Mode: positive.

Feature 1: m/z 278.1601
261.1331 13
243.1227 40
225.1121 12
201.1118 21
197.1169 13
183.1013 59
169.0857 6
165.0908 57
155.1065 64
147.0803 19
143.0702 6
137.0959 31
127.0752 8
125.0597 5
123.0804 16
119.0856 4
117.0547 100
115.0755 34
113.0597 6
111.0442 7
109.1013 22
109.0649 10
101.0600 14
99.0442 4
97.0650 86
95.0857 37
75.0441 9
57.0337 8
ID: Likely formula C12H20O6 ([M+NH4]+, ion C12H24NO6+). RT 203 s.
Peaks:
m/z 57.0337 C3H5O+
m/z 75.0441 C3H7O2+
m/z 95.0857 C7H11+ loss of C5H13NO6
m/z 97.0650 C6H9O+ loss of C6H15NO5
m/z 101.0600 C5H9O2+ loss of C7H15NO4
m/z 109.0649 C7H9O+ loss of C5H15NO5
m/z 109.1013 C8H13+ loss of C4H11NO6
m/z 111.0442 C6H7O2+ loss of C6H17NO4
m/z 113.0597 C6H9O2+ loss of C6H15NO4
m/z 115.0755 C6H11O2+ loss of C6H13NO4
m/z 117.0547 C5H9O3+ loss of C7H15NO3
m/z 119.0856 C9H11+ loss of C3H13NO6
m/z 125.0597 C7H9O2+ loss of C5H15NO4
m/z 127.0752 C7H11O2+ loss of C5H13NO4
m/z 137.0959 C9H13O+ loss of C3H11NO5
m/z 143.0702 C7H11O3+ loss of C5H13NO3
m/z 147.0803 C10H11O+ loss of C2H13NO5
m/z 155.1065 C9H15O2+ loss of C3H9NO4
m/z 165.0908 C10H13O2+ loss of C2H11NO4
m/z 169.0857 C9H13O3+ loss of C3H11NO3
m/z 183.1013 C10H15O3+ loss of C2H9NO3
m/z 197.1169 C11H17O3+ loss of CH7NO3
m/z 201.1118 C10H17O4+ loss of C2H7NO2
m/z 225.1121 C12H17O4+ loss of 2 H2O + NH3
m/z 243.1227 C12H19O5+ loss of H2O + NH3
m/z 261.1331 C12H21O6+ loss of NH3

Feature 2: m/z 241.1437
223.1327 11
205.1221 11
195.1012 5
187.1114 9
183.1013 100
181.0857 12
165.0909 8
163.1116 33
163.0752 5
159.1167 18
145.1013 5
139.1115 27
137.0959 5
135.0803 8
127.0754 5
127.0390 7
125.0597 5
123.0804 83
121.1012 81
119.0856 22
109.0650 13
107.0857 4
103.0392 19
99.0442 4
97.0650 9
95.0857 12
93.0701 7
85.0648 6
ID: Likely formula C13H20O4 ([M+H]+, ion C13H21O4+). RT 196 s.
Peaks:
m/z 85.0648 C5H9O+ loss of C8H12O3
m/z 93.0701 C7H9+ loss of C6H12O4
m/z 95.0857 C7H11+ loss of C6H10O4
m/z 97.0650 C6H9O+ loss of C7H12O3
m/z 99.0442 C5H7O2+ loss of C8H14O2
m/z 103.0392 C4H7O3+ loss of C9H14O
m/z 107.0857 C8H11+ loss of C5H10O4
m/z 109.0650 C7H9O+ loss of C6H12O3
m/z 119.0856 C9H11+ loss of C4H10O4
m/z 121.1012 C9H13+ loss of C4H8O4
m/z 125.0597 C7H9O2+ loss of C6H12O2
m/z 127.0390 C6H7O3+ loss of C7H14O
m/z 127.0754 C7H11O2+ loss of C6H10O2
m/z 135.0803 C9H11O+ loss of C4H10O3
m/z 137.0959 C9H13O+ loss of C4H8O3
m/z 139.1115 C9H15O+ loss of C4H6O3
m/z 145.1013 C11H13+ loss of C2H8O4
m/z 159.1167 C12H15+ loss of CH6O4
m/z 163.0752 C10H11O2+ loss of C3H10O2
m/z 163.1116 C11H15O+ loss of C2H6O3
m/z 165.0909 C10H13O2+ loss of C3H8O2
m/z 181.0857 C10H13O3+ loss of C3H8O
m/z 183.1013 C10H15O3+ loss of C3H6O
m/z 187.1114 C13H15O+ loss of 3 H2O
m/z 195.1012 C11H15O3+ loss of C2H6O
m/z 205.1221 C13H17O2+ loss of 2 H2O
m/z 223.1327 C13H19O3+ loss of H2O

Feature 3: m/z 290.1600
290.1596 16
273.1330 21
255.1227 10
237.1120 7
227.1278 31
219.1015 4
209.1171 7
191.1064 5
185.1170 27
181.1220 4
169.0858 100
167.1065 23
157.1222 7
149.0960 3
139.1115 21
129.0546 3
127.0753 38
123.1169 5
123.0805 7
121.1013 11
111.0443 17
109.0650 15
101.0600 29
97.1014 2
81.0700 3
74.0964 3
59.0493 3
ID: Likely formula C13H20O6 ([M+NH4]+, ion C13H24NO6+). RT 203 s.
Peaks:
m/z 101.0600 C5H9O2+ loss of C8H15NO4
m/z 109.0650 C7H9O+ loss of C6H15NO5
m/z 111.0443 C6H7O2+ loss of C7H17NO4
m/z 121.1013 C9H13+ loss of C4H11NO6
m/z 123.1169 C9H15+ loss of C4H9NO6
m/z 127.0753 C7H11O2+ loss of C6H13NO4
m/z 139.1115 C9H15O+ loss of C4H9NO5
m/z 157.1222 C9H17O2+ loss of C4H7NO4
m/z 167.1065 C10H15O2+ loss of C3H9NO4
m/z 169.0858 C9H13O3+ loss of C4H11NO3
m/z 185.1170 C10H17O3+ loss of C3H7NO3
m/z 191.1064 C12H15O2+ loss of CH9NO4
m/z 209.1171 C12H17O3+ loss of CH7NO3
m/z 219.1015 C13H15O3+ loss of H9NO3
m/z 227.1278 C12H19O4+ loss of CH5NO2
m/z 237.1120 C13H17O4+ loss of 2 H2O + NH3
m/z 255.1227 C13H19O5+ loss of H2O + NH3
m/z 273.1330 C13H21O6+ loss of NH3
m/z 290.1596 precursor
Ranked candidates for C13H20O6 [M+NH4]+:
6,8-dioxotridecanedioic acid, O=C(O)CCCCC(=O)CC(=O)CCCCC(=O)O 5%
CCC1CC(=O)OC(C)CC(=O)OC(C)CC(=O)O1 3%
CC(C)(CC(=O)CC(=O)CC(C)(C)C(=O)O)C(=O)O (in silico) 3%
something else 89%

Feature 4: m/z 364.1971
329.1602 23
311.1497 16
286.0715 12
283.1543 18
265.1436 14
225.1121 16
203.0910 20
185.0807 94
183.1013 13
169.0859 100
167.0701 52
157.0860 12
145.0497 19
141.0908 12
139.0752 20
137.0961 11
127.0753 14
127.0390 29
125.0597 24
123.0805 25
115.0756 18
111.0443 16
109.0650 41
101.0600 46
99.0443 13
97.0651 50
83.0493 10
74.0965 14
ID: Ion formula C16H30NO8+; adduct and structure open. RT 193 s.
Peaks:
m/z 83.0493 C5H7O+
m/z 97.0651 C6H9O+
m/z 99.0443 C5H7O2+
m/z 101.0600 C5H9O2+
m/z 109.0650 C7H9O+
m/z 111.0443 C6H7O2+
m/z 115.0756 C6H11O2+
m/z 125.0597 C7H9O2+
m/z 127.0390 C6H7O3+
m/z 127.0753 C7H11O2+
m/z 137.0961 C9H13O+
m/z 139.0752 C8H11O2+
m/z 141.0908 C8H13O2+
m/z 145.0497 C6H9O4+
m/z 157.0860 C8H13O3+
m/z 167.0701 C9H11O3+ loss of C7H19NO5
m/z 169.0859 C9H13O3+ loss of C7H17NO5
m/z 183.1013 C10H15O3+ loss of C6H15NO5
m/z 185.0807 C9H13O4+ loss of C7H17NO4
m/z 203.0910 C9H15O5+ loss of C7H15NO3
m/z 265.1436 C15H21O4+ loss of CH9NO4
m/z 283.1543 C15H23O5+ loss of CH7NO3
m/z 311.1497 C16H23O6+ loss of 2 H2O + NH3
m/z 329.1602 C16H25O7+ loss of H2O + NH3

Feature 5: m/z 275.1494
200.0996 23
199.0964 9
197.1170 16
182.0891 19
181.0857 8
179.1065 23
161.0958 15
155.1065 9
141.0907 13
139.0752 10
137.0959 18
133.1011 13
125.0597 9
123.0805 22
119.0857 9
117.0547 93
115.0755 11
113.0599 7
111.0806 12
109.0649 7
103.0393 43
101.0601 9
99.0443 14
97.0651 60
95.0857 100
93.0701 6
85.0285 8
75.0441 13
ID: Likely formula C13H22O6 ([M+H]+, ion C13H23O6+). RT 193 s.
Peaks:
m/z 75.0441 C3H7O2+
m/z 85.0285 C4H5O2+ loss of C9H18O4
m/z 93.0701 C7H9+ loss of C6H14O6
m/z 95.0857 C7H11+ loss of C6H12O6
m/z 97.0651 C6H9O+ loss of C7H14O5
m/z 99.0443 C5H7O2+ loss of C8H16O4
m/z 101.0601 C5H9O2+ loss of C8H14O4
m/z 103.0393 C4H7O3+ loss of C9H16O3
m/z 109.0649 C7H9O+ loss of C6H14O5
m/z 111.0806 C7H11O+ loss of C6H12O5
m/z 113.0599 C6H9O2+ loss of C7H14O4
m/z 115.0755 C6H11O2+ loss of C7H12O4
m/z 117.0547 C5H9O3+ loss of C8H14O3
m/z 119.0857 C9H11+ loss of C4H12O6
m/z 125.0597 C7H9O2+ loss of C6H14O4
m/z 133.1011 C10H13+ loss of C3H10O6
m/z 137.0959 C9H13O+ loss of C4H10O5
m/z 139.0752 C8H11O2+ loss of C5H12O4
m/z 141.0907 C8H13O2+ loss of C5H10O4
m/z 155.1065 C9H15O2+ loss of C4H8O4
m/z 161.0958 C11H13O+ loss of C2H10O5
m/z 179.1065 C11H15O2+ loss of C2H8O4
m/z 181.0857 C10H13O3+ loss of C3H10O3
m/z 197.1170 C11H17O3+ loss of C2H6O3
m/z 199.0964 C10H15O4+ loss of C3H8O2

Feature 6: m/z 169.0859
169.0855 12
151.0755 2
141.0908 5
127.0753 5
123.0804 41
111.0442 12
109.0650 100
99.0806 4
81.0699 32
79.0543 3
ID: Level 3: related to the [M+H-H2O]+ ion of Vanylglycol, COc1cc(C(O)CO)ccc1O, with +H2 (+2.0157 Da). That gives C9H13O3+. The scaffold is a hypothesis. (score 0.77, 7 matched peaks) Possibly an in-source product of scan 3. RT 204 s.
Peaks:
m/z 79.0543 C6H7+ loss of C3H6O3
m/z 81.0699 C6H9+ loss of C3H4O3
m/z 109.0650 C7H9O+ loss of C2H4O2
m/z 111.0442 C6H7O2+ loss of C3H6O
m/z 127.0753 C7H11O2+ loss of C2H2O
m/z 151.0755 C9H11O2+ loss of H2O
m/z 169.0855 precursor

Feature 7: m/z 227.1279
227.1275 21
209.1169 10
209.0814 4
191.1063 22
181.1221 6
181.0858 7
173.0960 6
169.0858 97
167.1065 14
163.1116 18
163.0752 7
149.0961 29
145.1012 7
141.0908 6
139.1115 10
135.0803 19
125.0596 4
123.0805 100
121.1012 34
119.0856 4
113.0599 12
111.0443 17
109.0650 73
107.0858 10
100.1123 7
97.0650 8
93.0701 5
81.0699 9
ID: Ion formula C12H19O4+; adduct and structure open. RT 206 s.
Peaks:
m/z 81.0699 C6H9+ loss of C6H10O4
m/z 93.0701 C7H9+ loss of C5H10O4
m/z 97.0650 C6H9O+ loss of C6H10O3
m/z 107.0858 C8H11+ loss of C4H8O4
m/z 109.0650 C7H9O+ loss of C5H10O3
m/z 111.0443 C6H7O2+ loss of C6H12O2
m/z 113.0599 C6H9O2+ loss of C6H10O2
m/z 119.0856 C9H11+ loss of C3H8O4
m/z 121.1012 C9H13+ loss of C3H6O4
m/z 125.0596 C7H9O2+ loss of C5H10O2
m/z 135.0803 C9H11O+ loss of C3H8O3
m/z 139.1115 C9H15O+ loss of C3H4O3
m/z 141.0908 C8H13O2+ loss of C4H6O2
m/z 145.1012 C11H13+ loss of CH6O4
m/z 149.0961 C10H13O+ loss of C2H6O3
m/z 163.0752 C10H11O2+ loss of C2H8O2
m/z 163.1116 C11H15O+ loss of CH2O2 + H2O
m/z 167.1065 C10H15O2+ loss of C2H4O2
m/z 169.0858 C9H13O3+ loss of C3H6O
m/z 173.0960 C12H13O+ loss of 3 H2O
m/z 181.0858 C10H13O3+ loss of C2H6O
m/z 181.1221 C11H17O2+ loss of CH2O2
m/z 191.1063 C12H15O2+ loss of 2 H2O
m/z 209.1169 C12H17O3+ loss of H2O
m/z 227.1275 precursor

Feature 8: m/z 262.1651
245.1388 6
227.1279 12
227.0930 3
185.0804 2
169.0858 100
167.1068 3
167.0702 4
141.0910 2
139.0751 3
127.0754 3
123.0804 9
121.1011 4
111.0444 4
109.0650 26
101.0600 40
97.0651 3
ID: Likely formula C12H20O5 ([M+NH4]+, ion C12H24NO5+). RT 207 s.
Peaks:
m/z 101.0600 C5H9O2+ loss of C7H15NO3
m/z 109.0650 C7H9O+ loss of C5H15NO4
m/z 111.0444 C6H7O2+ loss of C6H17NO3
m/z 169.0858 C9H13O3+ loss of C3H11NO2
m/z 227.1279 C12H19O4+ loss of H2O + NH3
m/z 245.1388 C12H21O5+ loss of NH3

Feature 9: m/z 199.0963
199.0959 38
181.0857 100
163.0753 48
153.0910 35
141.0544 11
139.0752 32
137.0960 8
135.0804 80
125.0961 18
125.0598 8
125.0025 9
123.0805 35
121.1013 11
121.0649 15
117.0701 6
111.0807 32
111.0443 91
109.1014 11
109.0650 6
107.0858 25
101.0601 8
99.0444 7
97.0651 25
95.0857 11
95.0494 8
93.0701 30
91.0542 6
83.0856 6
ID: Ion formula C10H15O4+; adduct and structure open. RT 205 s.
Peaks:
m/z 83.0856 C6H11+ loss of C4H4O4
m/z 91.0542 C7H7+ loss of C3H8O4
m/z 93.0701 C7H9+ loss of C3H6O4
m/z 95.0494 C6H7O+ loss of C4H8O3
m/z 95.0857 C7H11+ loss of C3H4O4
m/z 97.0651 C6H9O+ loss of C4H6O3
m/z 99.0444 C5H7O2+ loss of C5H8O2
m/z 101.0601 C5H9O2+ loss of C5H6O2
m/z 107.0858 C8H11+ loss of C2H4O4
m/z 109.0650 C7H9O+ loss of C3H6O3
m/z 109.1014 C8H13+ loss of C2H2O4
m/z 111.0443 C6H7O2+ loss of C4H8O2
m/z 111.0807 C7H11O+ loss of C3H4O3
m/z 117.0701 C9H9+ loss of CH6O4
m/z 121.0649 C8H9O+ loss of C2H6O3
m/z 121.1013 C9H13+ loss of CH2O4
m/z 125.0598 C7H9O2+ loss of C3H6O2
m/z 125.0961 C8H13O+ loss of C2H2O3
m/z 135.0804 C9H11O+ loss of CH2O2 + H2O
m/z 137.0960 C9H13O+ loss of CH2O3
m/z 139.0752 C8H11O2+ loss of C2H4O2
m/z 141.0544 C7H9O3+ loss of C3H6O
m/z 153.0910 C9H13O2+ loss of CH2O2
m/z 163.0753 C10H11O2+ loss of 2 H2O
m/z 181.0857 C10H13O3+ loss of H2O
m/z 199.0959 precursor

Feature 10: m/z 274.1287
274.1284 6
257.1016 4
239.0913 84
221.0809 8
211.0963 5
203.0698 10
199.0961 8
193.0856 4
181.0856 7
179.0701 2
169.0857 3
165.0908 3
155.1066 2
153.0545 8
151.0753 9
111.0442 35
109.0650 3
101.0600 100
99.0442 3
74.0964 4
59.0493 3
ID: Ion formula C12H20NO6+; adduct and structure open. RT 202 s.
Peaks:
m/z 101.0600 C5H9O2+ loss of C7H11NO4
m/z 111.0442 C6H7O2+ loss of C6H13NO4
m/z 151.0753 C9H11O2+ loss of C3H9NO4
m/z 153.0545 C8H9O3+ loss of C4H11NO3
m/z 181.0856 C10H13O3+ loss of C2H7NO3
m/z 193.0856 C11H13O3+ loss of CH7NO3
m/z 199.0961 C10H15O4+ loss of C2H5NO2
m/z 203.0698 C12H11O3+ loss of H9NO3
m/z 211.0963 C11H15O4+ loss of CH5NO2
m/z 221.0809 C12H13O4+ loss of 2 H2O + NH3
m/z 239.0913 C12H15O5+ loss of H2O + NH3
m/z 274.1284 precursor

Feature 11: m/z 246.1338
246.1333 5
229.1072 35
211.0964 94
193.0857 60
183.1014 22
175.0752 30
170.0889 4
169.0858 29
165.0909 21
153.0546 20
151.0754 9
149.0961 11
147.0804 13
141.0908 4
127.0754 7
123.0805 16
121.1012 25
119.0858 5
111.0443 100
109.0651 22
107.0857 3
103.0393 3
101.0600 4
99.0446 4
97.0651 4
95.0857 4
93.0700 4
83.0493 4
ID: Likely formula C11H16O5 ([M+NH4]+, ion C11H20NO5+). RT 202 s.
Peaks:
m/z 95.0857 C7H11+ loss of C4H9NO5
m/z 97.0651 C6H9O+ loss of C5H11NO4
m/z 109.0651 C7H9O+ loss of C4H11NO4
m/z 111.0443 C6H7O2+ loss of C5H13NO3
m/z 119.0858 C9H11+ loss of C2H9NO5
m/z 121.1012 C9H13+ loss of C2H7NO5
m/z 127.0754 C7H11O2+ loss of C4H9NO3
m/z 141.0908 C8H13O2+ loss of C3H7NO3
m/z 147.0804 C10H11O+ loss of CH9NO4
m/z 149.0961 C10H13O+ loss of CH7NO4
m/z 151.0754 C9H11O2+ loss of C2H9NO3
m/z 153.0546 C8H9O3+ loss of C3H11NO2
m/z 165.0909 C10H13O2+ loss of CH7NO3
m/z 169.0858 C9H13O3+ loss of C2H7NO2
m/z 175.0752 C11H11O2+ loss of H9NO3
m/z 183.1014 C10H15O3+ loss of CH5NO2
m/z 193.0857 C11H13O3+ loss of 2 H2O + NH3
m/z 211.0964 C11H15O4+ loss of H2O + NH3
m/z 229.1072 C11H17O5+ loss of NH3
m/z 246.1333 precursor

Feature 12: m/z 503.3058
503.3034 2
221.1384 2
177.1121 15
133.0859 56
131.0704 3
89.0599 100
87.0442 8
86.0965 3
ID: Putatively undecaethylene glycol (C22H46O12, [M+H]+): OCCOCCOCCOCCOCCOCCOCCOCCOCCOCCOCCO. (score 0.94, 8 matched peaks). RT 208 s.
Peaks:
m/z 87.0442 C4H7O2+
m/z 89.0599 C4H9O2+ from *CCOCCO
m/z 131.0704 C6H11O3+
m/z 133.0859 C6H13O3+ from *CCOCCOCCO
m/z 177.1121 C8H17O4+ from *CCOCCOCCOCCO
m/z 221.1384 C10H21O5+ from *CCOCCOCCOCCOCCO
m/z 503.3034 precursor

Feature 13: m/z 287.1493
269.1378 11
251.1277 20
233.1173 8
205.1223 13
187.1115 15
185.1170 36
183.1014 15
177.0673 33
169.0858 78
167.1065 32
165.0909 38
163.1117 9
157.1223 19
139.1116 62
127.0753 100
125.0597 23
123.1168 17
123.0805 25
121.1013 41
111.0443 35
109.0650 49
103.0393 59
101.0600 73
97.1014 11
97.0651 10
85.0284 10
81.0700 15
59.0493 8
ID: Ion formula C14H23O6+; adduct and structure open. RT 198 s.
Peaks:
m/z 59.0493 C3H7O+
m/z 81.0700 C6H9+
m/z 85.0284 C4H5O2+
m/z 97.0651 C6H9O+ loss of C8H14O5
m/z 97.1014 C7H13+ loss of C7H10O6
m/z 101.0600 C5H9O2+ loss of C9H14O4
m/z 103.0393 C4H7O3+ loss of C10H16O3
m/z 109.0650 C7H9O+ loss of C7H14O5
m/z 111.0443 C6H7O2+ loss of C8H16O4
m/z 121.1013 C9H13+ loss of C5H10O6
m/z 123.1168 C9H15+ loss of C5H8O6
m/z 125.0597 C7H9O2+ loss of C7H14O4
m/z 127.0753 C7H11O2+ loss of C7H12O4
m/z 139.1116 C9H15O+ loss of C5H8O5
m/z 157.1223 C9H17O2+ loss of C5H6O4
m/z 163.1117 C11H15O+ loss of C3H8O5
m/z 165.0909 C10H13O2+ loss of C4H10O4
m/z 167.1065 C10H15O2+ loss of C4H8O4
m/z 169.0858 C9H13O3+ loss of C5H10O3
m/z 183.1014 C10H15O3+ loss of C4H8O3
m/z 185.1170 C10H17O3+ loss of C4H6O3
m/z 187.1115 C13H15O+ loss of CH8O5
m/z 205.1223 C13H17O2+ loss of CH6O4
m/z 233.1173 C14H17O3+ loss of 3 H2O
m/z 251.1277 C14H19O4+ loss of 2 H2O
m/z 269.1378 C14H21O5+ loss of H2O

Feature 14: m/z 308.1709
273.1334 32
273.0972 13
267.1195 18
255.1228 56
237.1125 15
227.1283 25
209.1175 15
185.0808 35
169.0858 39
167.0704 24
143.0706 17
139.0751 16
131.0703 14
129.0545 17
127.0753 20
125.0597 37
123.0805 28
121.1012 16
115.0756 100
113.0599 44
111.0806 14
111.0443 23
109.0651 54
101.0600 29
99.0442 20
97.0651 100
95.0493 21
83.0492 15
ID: Tentative composition C13H26NO7+. RT 193 s.
Peaks:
m/z 83.0492 C5H7O+
m/z 95.0493 C6H7O+
m/z 97.0651 C6H9O+
m/z 99.0442 C5H7O2+
m/z 101.0600 C5H9O2+
m/z 109.0651 C7H9O+ loss of C6H17NO6
m/z 111.0443 C6H7O2+ loss of C7H19NO5
m/z 111.0806 C7H11O+ loss of C6H15NO6
m/z 113.0599 C6H9O2+ loss of C7H17NO5
m/z 115.0756 C6H11O2+ loss of C7H15NO5
m/z 121.1012 C9H13+ loss of C4H13NO7
m/z 125.0597 C7H9O2+ loss of C6H17NO5
m/z 127.0753 C7H11O2+ loss of C6H15NO5
m/z 129.0545 C6H9O3+ loss of C7H17NO4
m/z 131.0703 C6H11O3+ loss of C7H15NO4
m/z 139.0751 C8H11O2+ loss of C5H15NO5
m/z 143.0706 C7H11O3+ loss of C6H15NO4
m/z 167.0704 C9H11O3+ loss of C4H15NO4
m/z 169.0858 C9H13O3+ loss of C4H13NO4
m/z 209.1175 C12H17O3+ loss of CH9NO4
m/z 227.1283 C12H19O4+ loss of CH7NO3
m/z 237.1125 C13H17O4+ loss of H9NO3
m/z 255.1228 C13H19O5+ loss of 2 H2O + NH3
m/z 273.1334 C13H21O6+ loss of H2O + NH3

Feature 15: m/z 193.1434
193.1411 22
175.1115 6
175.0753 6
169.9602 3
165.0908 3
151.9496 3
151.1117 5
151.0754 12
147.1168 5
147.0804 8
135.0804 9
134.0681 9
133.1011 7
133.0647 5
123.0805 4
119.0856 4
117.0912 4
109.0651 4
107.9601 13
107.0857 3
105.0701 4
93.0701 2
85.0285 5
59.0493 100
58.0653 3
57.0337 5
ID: Likely formula C9H20O4 ([M+H]+, ion C9H21O4+). RT 197 s.
Peaks:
m/z 57.0337 C3H5O+ loss of C6H16O3
m/z 59.0493 C3H7O+ loss of C6H14O3
m/z 85.0285 C4H5O2+ loss of C5H16O2
m/z 117.0912 C6H13O2+ loss of C3H8O2
Ranked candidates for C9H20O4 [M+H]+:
2-[2-(2-hydroxypropoxy)propoxy]propan-1-ol, CC(O)COC(C)COC(C)CO 33%
3-[3-(3-hydroxypropoxy)propoxy]propan-1-ol, OCCCOCCCOCCCO 7%
something else 60%

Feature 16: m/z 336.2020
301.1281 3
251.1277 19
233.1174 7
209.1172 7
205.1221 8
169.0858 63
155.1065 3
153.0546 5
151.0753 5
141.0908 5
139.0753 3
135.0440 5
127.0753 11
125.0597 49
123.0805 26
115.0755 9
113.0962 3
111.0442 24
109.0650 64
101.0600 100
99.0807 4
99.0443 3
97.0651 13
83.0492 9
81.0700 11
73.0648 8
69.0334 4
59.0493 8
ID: Likely formula C15H26O7 ([M+NH4]+, ion C15H30NO7+). RT 201 s.
Peaks:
m/z 59.0493 C3H7O+
m/z 73.0648 C4H9O+
m/z 81.0700 C6H9+
m/z 83.0492 C5H7O+
m/z 97.0651 C6H9O+
m/z 101.0600 C5H9O2+
m/z 109.0650 C7H9O+
m/z 111.0442 C6H7O2+
m/z 115.0755 C6H11O2+
m/z 125.0597 C7H9O2+
m/z 127.0753 C7H11O2+
m/z 135.0440 C8H7O2+
m/z 141.0908 C8H13O2+ loss of C7H17NO5
m/z 151.0753 C9H11O2+ loss of C6H19NO5
m/z 153.0546 C8H9O3+ loss of C7H21NO4
m/z 169.0858 C9H13O3+ loss of C6H17NO4
m/z 205.1221 C13H17O2+ loss of C2H13NO5
m/z 209.1172 C12H17O3+ loss of C3H13NO4
m/z 233.1174 C14H17O3+ loss of CH13NO4
m/z 251.1277 C14H19O4+ loss of CH11NO3

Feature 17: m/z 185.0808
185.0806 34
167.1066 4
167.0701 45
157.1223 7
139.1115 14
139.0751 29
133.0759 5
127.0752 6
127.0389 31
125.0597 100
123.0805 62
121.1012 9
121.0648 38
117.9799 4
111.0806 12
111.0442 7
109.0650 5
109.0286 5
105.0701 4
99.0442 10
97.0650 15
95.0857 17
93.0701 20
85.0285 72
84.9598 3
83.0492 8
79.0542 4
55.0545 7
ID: Ion formula C9H13O4+; adduct and structure open. RT 200 s.
Peaks:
m/z 55.0545 C4H7+ loss of C5H6O4
m/z 79.0542 C6H7+ loss of C3H6O4
m/z 83.0492 C5H7O+ loss of C4H6O3
m/z 85.0285 C4H5O2+ loss of C5H8O2
m/z 93.0701 C7H9+ loss of C2H4O4
m/z 95.0857 C7H11+ loss of C2H2O4
m/z 97.0650 C6H9O+ loss of C3H4O3
m/z 99.0442 C5H7O2+ loss of C4H6O2
m/z 109.0286 C6H5O2+ loss of C3H8O2
m/z 109.0650 C7H9O+ loss of C2H4O3
m/z 111.0442 C6H7O2+ loss of C3H6O2
m/z 111.0806 C7H11O+ loss of C2H2O3
m/z 121.0648 C8H9O+ loss of CH2O2 + H2O
m/z 125.0597 C7H9O2+ loss of C2H4O2
m/z 127.0389 C6H7O3+ loss of C3H6O
m/z 127.0752 C7H11O2+ loss of C2H2O2
m/z 139.0751 C8H11O2+ loss of CH2O2
m/z 167.0701 C9H11O3+ loss of H2O
m/z 185.0806 precursor

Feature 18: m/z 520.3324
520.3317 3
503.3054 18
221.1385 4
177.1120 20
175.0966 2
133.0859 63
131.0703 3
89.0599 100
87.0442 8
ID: Putatively undecaethylene glycol (C22H46O12, [M+NH4]+): O(CCOCCOCCO)CCOCCOCCOCCOCCOCCOCCOCCO. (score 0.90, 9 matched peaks). RT 207 s.
Peaks:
m/z 87.0442 C4H7O2+
m/z 89.0599 C4H9O2+ from *CCOCCO
m/z 131.0703 C6H11O3+
m/z 133.0859 C6H13O3+ from *CCOCCOCCO
m/z 175.0966 C8H15O4+
m/z 177.1120 C8H17O4+ from *CCOCCOCCOCCO
m/z 221.1385 C10H21O5+ from *CCOCCOCCOCCOCCO
m/z 503.3054 C22H47O12+ loss of NH3
m/z 520.3317 precursor

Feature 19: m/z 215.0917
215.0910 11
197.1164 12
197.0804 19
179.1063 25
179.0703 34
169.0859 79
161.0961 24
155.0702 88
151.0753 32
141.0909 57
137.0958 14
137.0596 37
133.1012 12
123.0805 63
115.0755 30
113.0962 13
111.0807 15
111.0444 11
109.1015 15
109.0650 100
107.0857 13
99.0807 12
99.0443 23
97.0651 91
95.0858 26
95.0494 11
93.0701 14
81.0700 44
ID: Likely formula C10H14O5 ([M+H]+, ion C10H15O5+). RT 194 s.
Peaks:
m/z 81.0700 C6H9+ loss of C4H6O5
m/z 93.0701 C7H9+ loss of C3H6O5
m/z 95.0494 C6H7O+ loss of C4H8O4
m/z 95.0858 C7H11+ loss of C3H4O5
m/z 97.0651 C6H9O+ loss of C4H6O4
m/z 99.0443 C5H7O2+ loss of C5H8O3
m/z 99.0807 C6H11O+ loss of C4H4O4
m/z 107.0857 C8H11+ loss of C2H4O5
m/z 109.0650 C7H9O+ loss of C3H6O4
m/z 109.1015 C8H13+ loss of C2H2O5
m/z 111.0444 C6H7O2+ loss of C4H8O3
m/z 111.0807 C7H11O+ loss of C3H4O4
m/z 113.0962 C7H13O+ loss of C3H2O4
m/z 115.0755 C6H11O2+ loss of C4H4O3
m/z 137.0596 C8H9O2+ loss of C2H6O3
m/z 137.0958 C9H13O+ loss of CH2O4
m/z 141.0909 C8H13O2+ loss of C2H2O3
m/z 151.0753 C9H11O2+ loss of CH2O2 + H2O
m/z 155.0702 C8H11O3+ loss of C2H4O2
m/z 169.0859 C9H13O3+ loss of CH2O2
m/z 179.0703 C10H11O3+ loss of 2 H2O
m/z 197.0804 C10H13O4+ loss of H2O
m/z 215.0910 precursor

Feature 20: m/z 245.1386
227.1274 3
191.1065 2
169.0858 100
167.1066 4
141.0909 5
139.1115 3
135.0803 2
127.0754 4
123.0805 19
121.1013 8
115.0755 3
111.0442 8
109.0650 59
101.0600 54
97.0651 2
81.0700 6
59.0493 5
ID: Ion formula C12H21O5+; adduct and structure open. RT 206 s.
Peaks:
m/z 59.0493 C3H7O+ loss of C9H14O4
m/z 81.0700 C6H9+ loss of C6H12O5
m/z 101.0600 C5H9O2+ loss of C7H12O3
m/z 109.0650 C7H9O+ loss of C5H12O4
m/z 111.0442 C6H7O2+ loss of C6H14O3
m/z 121.1013 C9H13+ loss of C3H8O5
m/z 141.0909 C8H13O2+ loss of C4H8O3
m/z 169.0858 C9H13O3+ loss of C3H8O2

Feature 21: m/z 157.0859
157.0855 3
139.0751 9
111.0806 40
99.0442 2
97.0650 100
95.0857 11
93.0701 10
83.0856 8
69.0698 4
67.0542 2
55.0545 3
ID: Ion formula C8H13O3+; adduct and structure open. Class: Lactones. RT 201 s.
Peaks:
m/z 69.0698 C5H9+ loss of C3H4O3
m/z 83.0856 C6H11+ loss of C2H2O3
m/z 93.0701 C7H9+ loss of CH2O2 + H2O
m/z 95.0857 C7H11+ loss of CH2O3
m/z 97.0650 C6H9O+ loss of C2H4O2
m/z 111.0806 C7H11O+ loss of CH2O2
m/z 139.0751 C8H11O2+ loss of H2O
m/z 157.0855 precursor

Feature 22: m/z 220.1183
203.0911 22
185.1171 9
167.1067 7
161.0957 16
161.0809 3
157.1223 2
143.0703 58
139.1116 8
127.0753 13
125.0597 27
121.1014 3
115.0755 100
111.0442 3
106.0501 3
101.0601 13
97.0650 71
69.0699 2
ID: Ion formula C9H18NO5+; adduct and structure open. RT 199 s.
Peaks:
m/z 97.0650 C6H9O+ loss of C3H9NO4
m/z 101.0601 C5H9O2+ loss of C4H9NO3
m/z 115.0755 C6H11O2+ loss of C3H7NO3
m/z 125.0597 C7H9O2+ loss of C2H9NO3
m/z 127.0753 C7H11O2+ loss of C2H7NO3
m/z 143.0703 C7H11O3+ loss of C2H7NO2
m/z 203.0911 C9H15O5+ loss of NH3

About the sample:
Source given for the study: Cyanobacteria
MS platform: Q Exactive
Study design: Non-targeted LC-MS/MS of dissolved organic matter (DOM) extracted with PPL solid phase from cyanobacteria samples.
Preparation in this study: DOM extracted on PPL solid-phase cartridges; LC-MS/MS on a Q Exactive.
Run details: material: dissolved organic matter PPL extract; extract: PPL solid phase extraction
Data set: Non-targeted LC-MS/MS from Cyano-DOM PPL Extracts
